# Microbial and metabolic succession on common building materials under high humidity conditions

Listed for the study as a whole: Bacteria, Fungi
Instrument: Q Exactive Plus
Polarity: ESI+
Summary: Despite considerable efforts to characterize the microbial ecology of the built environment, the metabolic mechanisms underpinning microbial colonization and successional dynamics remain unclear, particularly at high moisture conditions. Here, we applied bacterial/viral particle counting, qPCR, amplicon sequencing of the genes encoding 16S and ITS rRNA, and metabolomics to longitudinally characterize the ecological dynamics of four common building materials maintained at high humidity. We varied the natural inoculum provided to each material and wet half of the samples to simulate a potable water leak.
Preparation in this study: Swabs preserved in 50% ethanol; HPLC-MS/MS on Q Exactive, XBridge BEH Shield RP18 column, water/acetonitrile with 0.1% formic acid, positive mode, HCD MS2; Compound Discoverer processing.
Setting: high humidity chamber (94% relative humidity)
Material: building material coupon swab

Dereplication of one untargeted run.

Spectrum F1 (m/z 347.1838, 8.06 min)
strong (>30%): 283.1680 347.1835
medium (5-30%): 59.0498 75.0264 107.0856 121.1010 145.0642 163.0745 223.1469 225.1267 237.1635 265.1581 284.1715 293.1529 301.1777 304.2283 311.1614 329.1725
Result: The ion is C20H27O5+. Estimated probability 1.00.
Assigned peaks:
  347.1835: C20H27O5+ (precursor)
  329.1725: C20H25O4+ loss of H2O
  301.1777: C19H25O3+ loss of CH2O2
  293.1529: C20H21O2+ loss of 3 H2O
  283.1680: C19H23O2+ loss of CH2O2 + H2O
  265.1581: C19H21O+ loss of CH6O4
  237.1635: C18H21+
  225.1267: C16H17O+
  223.1469: C17H19+
  163.0745: C10H11O2+
  145.0642: C10H9O+
  121.1010: C9H13+
  107.0856: C8H11+
  59.0498: C3H7O+

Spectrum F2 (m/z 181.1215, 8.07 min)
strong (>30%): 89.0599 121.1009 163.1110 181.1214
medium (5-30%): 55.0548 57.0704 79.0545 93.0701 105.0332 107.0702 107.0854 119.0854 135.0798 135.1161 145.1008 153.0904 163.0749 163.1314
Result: The ion is C11H17O2+. Estimated probability 1.00.
Assigned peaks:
  181.1214: C11H17O2+ (precursor)
  163.1110: C11H15O+ loss of H2O
  153.0904: C9H13O2+ loss of C2H4
  145.1008: C11H13+ loss of 2 H2O
  135.1161: C10H15+ loss of CH2O2
  135.0798: C9H11O+ loss of C2H6O
  121.1009: C9H13+ loss of C2H4O2
  119.0854: C9H11+ loss of C2H6O2
  107.0854: C8H11+ loss of C3H6O2
  93.0701: C7H9+ loss of C4H8O2
  79.0545: C6H7+
  57.0704: C4H9+
  55.0548: C4H7+

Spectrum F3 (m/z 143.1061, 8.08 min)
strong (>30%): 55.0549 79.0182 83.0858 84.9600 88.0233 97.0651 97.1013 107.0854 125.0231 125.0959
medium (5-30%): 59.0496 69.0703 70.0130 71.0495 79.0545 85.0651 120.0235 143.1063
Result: Ion C8H15O2+, likely [M+H]+ of C8H14O2; structure open. Estimated probability 0.87.
Assigned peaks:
  143.1063: C8H15O2+ (precursor)
  125.0959: C8H13O+ loss of H2O
  107.0854: C8H11+ loss of 2 H2O
  97.1013: C7H13+ loss of CH2O2
  97.0651: C6H9O+ loss of C2H6O
  85.0651: C5H9O+ loss of C3H6O
  83.0858: C6H11+ loss of C2H4O2
  79.0545: C6H7+ loss of C2H8O2
  71.0495: C4H7O+ loss of C4H8O
  69.0703: C5H9+ loss of C3H6O2
  59.0496: C3H7O+ loss of C5H8O
  55.0549: C4H7+ loss of C4H8O2

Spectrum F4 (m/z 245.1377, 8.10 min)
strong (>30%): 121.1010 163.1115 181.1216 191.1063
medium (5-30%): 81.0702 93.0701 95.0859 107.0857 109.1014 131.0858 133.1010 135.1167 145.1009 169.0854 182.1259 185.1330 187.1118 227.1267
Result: Ion C12H21O5+, likely [M+H]+ of C12H20O5; structure open. Estimated probability 0.88.
Assigned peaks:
  227.1267: C12H19O4+ loss of H2O
  191.1063: C12H15O2+ loss of 3 H2O
  181.1216: C11H17O2+ loss of CH2O2 + H2O
  169.0854: C9H13O3+ loss of C3H8O2
  163.1115: C11H15O+ loss of CH6O4
  145.1009: C11H13+
  135.1167: C10H15+
  133.1010: C10H13+
  131.0858: C10H11+
  121.1010: C9H13+
  109.1014: C8H13+
  107.0857: C8H11+
  95.0859: C7H11+
  93.0701: C7H9+
  81.0702: C6H9+

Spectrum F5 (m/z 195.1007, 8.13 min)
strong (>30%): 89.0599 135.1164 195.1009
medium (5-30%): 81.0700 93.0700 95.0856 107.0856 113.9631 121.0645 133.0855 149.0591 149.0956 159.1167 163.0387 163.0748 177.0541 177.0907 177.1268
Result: The ion is C11H15O3+. Estimated probability 1.00.
Assigned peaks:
  195.1009: C11H15O3+ (precursor)
  177.0907: C11H13O2+ loss of H2O
  163.0748: C10H11O2+ loss of CH4O
  149.0956: C10H13O+ loss of CH2O2
  149.0591: C9H9O2+ loss of C2H6O
  121.0645: C8H9O+ loss of C3H6O2
  107.0856: C8H11+ loss of C3H4O3
  95.0856: C7H11+
  93.0700: C7H9+
  81.0700: C6H9+

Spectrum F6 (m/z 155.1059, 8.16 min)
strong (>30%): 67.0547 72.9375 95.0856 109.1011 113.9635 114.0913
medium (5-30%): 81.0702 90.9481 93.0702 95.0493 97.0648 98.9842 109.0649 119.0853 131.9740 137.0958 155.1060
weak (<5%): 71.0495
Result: Ion C9H15O2+, likely [M+H]+ of C9H14O2; structure open. Estimated probability 0.91.
Ranked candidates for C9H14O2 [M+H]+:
  5-pent-1-enyloxolan-2-one, CCCC=CC1CCC(=O)O1, p=0.15
  none of these, p=0.85
Assigned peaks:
  155.1060: C9H15O2+ (precursor)
  137.0958: C9H13O+ loss of H2O
  119.0853: C9H11+ loss of 2 H2O
  109.1011: C8H13+ loss of CH2O2
  109.0649: C7H9O+ loss of C2H6O
  97.0648: C6H9O+ loss of C3H6O
  95.0856: C7H11+ loss of C2H4O2
  95.0493: C6H7O+ loss of C3H8O
  93.0702: C7H9+ loss of C2H6O2
  81.0702: C6H9+ loss of C3H6O2
  71.0495: C4H7O+ loss of C5H8O
  67.0547: C5H7+ loss of C4H8O2

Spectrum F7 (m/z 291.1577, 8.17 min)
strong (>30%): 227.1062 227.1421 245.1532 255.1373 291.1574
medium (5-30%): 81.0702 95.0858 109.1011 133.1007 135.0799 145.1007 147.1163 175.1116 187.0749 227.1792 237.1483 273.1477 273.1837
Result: Ion C17H23O4+, likely [M+H]+ of C17H22O4; structure open. Estimated probability 0.84.
Assigned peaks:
  291.1574: C17H23O4+ (precursor)
  273.1477: C17H21O3+ loss of H2O
  255.1373: C17H19O2+ loss of 2 H2O
  245.1532: C16H21O2+ loss of CH2O2
  237.1483: C14H21O3+ loss of C3H2O
  227.1421: C16H19O+ loss of CH2O2 + H2O
  227.1062: C15H15O2+ loss of C2H8O2
  187.0749: C12H11O2+
  175.1116: C12H15O+
  147.1163: C11H15+
  145.1007: C11H13+
  135.0799: C9H11O+
  133.1007: C10H13+
  109.1011: C8H13+
  95.0858: C7H11+
  81.0702: C6H9+

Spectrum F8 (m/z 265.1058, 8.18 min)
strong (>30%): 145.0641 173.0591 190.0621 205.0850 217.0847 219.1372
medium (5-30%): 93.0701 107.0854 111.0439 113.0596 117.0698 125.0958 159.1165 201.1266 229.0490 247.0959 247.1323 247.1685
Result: The ion is C14H17O5+. Estimated probability 0.99.
Assigned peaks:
  247.0959: C14H15O4+ loss of H2O
  217.0847: C13H13O3+ loss of CH4O2
  205.0850: C12H13O3+ loss of C2H4O2
  190.0621: C11H10O3+•
  173.0591: C11H9O2+ loss of C3H8O3
  159.1165: C12H15+
  145.0641: C10H9O+
  125.0958: C8H13O+
  117.0698: C9H9+
  113.0596: C6H9O2+
  111.0439: C6H7O2+
  107.0854: C8H11+
  93.0701: C7H9+

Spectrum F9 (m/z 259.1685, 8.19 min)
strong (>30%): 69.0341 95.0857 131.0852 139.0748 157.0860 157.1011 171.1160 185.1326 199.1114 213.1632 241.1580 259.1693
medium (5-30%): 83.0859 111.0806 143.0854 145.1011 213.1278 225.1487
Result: Ion C17H23O2+, likely [M+H]+ of C17H22O2; structure open. Estimated probability 0.85.
Ranked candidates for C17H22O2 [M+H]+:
  CC1(C(=O)O)CCCC2(C)c3ccccc3CCC12, p=0.16
  CC1(C)CCCC2(C(=O)O)c3ccccc3CCC12, p=0.05
  CC1(C(=O)O)CCC(C=Cc2ccccc2)C1(C)C, p=0.04
  CC1(C)CC2CCCCC2(C(=O)O)c2ccccc21, p=0.03
  none of these, p=0.72
Assigned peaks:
  259.1693: C17H23O2+ (precursor)
  241.1580: C17H21O+ loss of H2O
  213.1632: C16H21+ loss of CH2O2
  213.1278: C15H17O+ loss of C2H6O
  199.1114: C14H15O+ loss of C3H8O
  185.1326: C14H17+ loss of C3H6O2
  171.1160: C13H15+ loss of C4H8O2
  157.1011: C12H13+
  145.1011: C11H13+
  143.0854: C11H11+
  139.0748: C8H11O2+
  131.0852: C10H11+
  111.0806: C7H11O+
  95.0857: C7H11+
  83.0859: C6H11+
  69.0341: C4H5O+

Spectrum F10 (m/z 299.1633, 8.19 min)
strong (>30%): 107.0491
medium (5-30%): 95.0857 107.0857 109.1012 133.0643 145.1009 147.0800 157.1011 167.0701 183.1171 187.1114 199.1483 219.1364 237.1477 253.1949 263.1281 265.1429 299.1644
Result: The ion is C19H23O3+. Estimated probability 1.00.
Assigned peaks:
  299.1644: C19H23O3+ (precursor)
  219.1364: C14H19O2+ loss of C5H4O
  199.1483: C15H19+
  187.1114: C13H15O+
  183.1171: C14H15+
  167.0701: C9H11O3+
  157.1011: C12H13+
  147.0800: C10H11O+
  145.1009: C11H13+
  133.0643: C9H9O+
  109.1012: C8H13+
  107.0857: C8H11+
  107.0491: C7H7O+
  95.0857: C7H11+

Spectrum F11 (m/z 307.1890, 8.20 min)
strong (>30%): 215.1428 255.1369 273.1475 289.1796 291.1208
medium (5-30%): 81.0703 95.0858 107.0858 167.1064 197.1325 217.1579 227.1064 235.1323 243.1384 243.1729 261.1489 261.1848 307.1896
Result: The ion is C18H27O4+. Estimated probability 0.98.
Assigned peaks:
  307.1896: C18H27O4+ (precursor)
  289.1796: C18H25O3+ loss of H2O
  273.1475: C17H21O3+ loss of CH6O
  261.1848: C17H25O2+ loss of CH2O2
  261.1489: C16H21O3+ loss of C2H6O
  255.1369: C17H19O2+ loss of CH8O2
  243.1729: C17H23O+ loss of CH2O2 + H2O
  243.1384: C16H19O2+ loss of C2H8O2
  235.1323: C14H19O3+ loss of C4H8O
  227.1064: C15H15O2+ loss of C3H12O2
  217.1579: C15H21O+ loss of C3H6O3
  215.1428: C15H19O+ loss of C3H8O3
  197.1325: C15H17+
  167.1064: C10H15O2+
  107.0858: C8H11+
  95.0858: C7H11+
  81.0703: C6H9+

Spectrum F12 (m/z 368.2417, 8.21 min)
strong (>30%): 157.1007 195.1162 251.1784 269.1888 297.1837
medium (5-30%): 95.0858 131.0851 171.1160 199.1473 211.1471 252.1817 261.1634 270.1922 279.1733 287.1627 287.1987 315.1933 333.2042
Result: Ion C20H34NO5+, likely [M+NH4]+ of C20H30O5; structure open. Estimated probability 0.98.
Assigned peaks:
  333.2042: C20H29O4+ loss of H2O + NH3
  315.1933: C20H27O3+ loss of 2 H2O + NH3
  297.1837: C20H25O2+ loss of H9NO3
  287.1987: C19H27O2+ loss of CH7NO3
  287.1627: C18H23O3+ loss of C2H11NO2
  279.1733: C20H23O+ loss of H11NO4
  269.1888: C19H25O+ loss of CH9NO4
  251.1784: C19H23+
  199.1473: C15H19+
  195.1162: C15H15+
  171.1160: C13H15+
  157.1007: C12H13+
  131.0851: C10H11+
  95.0858: C7H11+
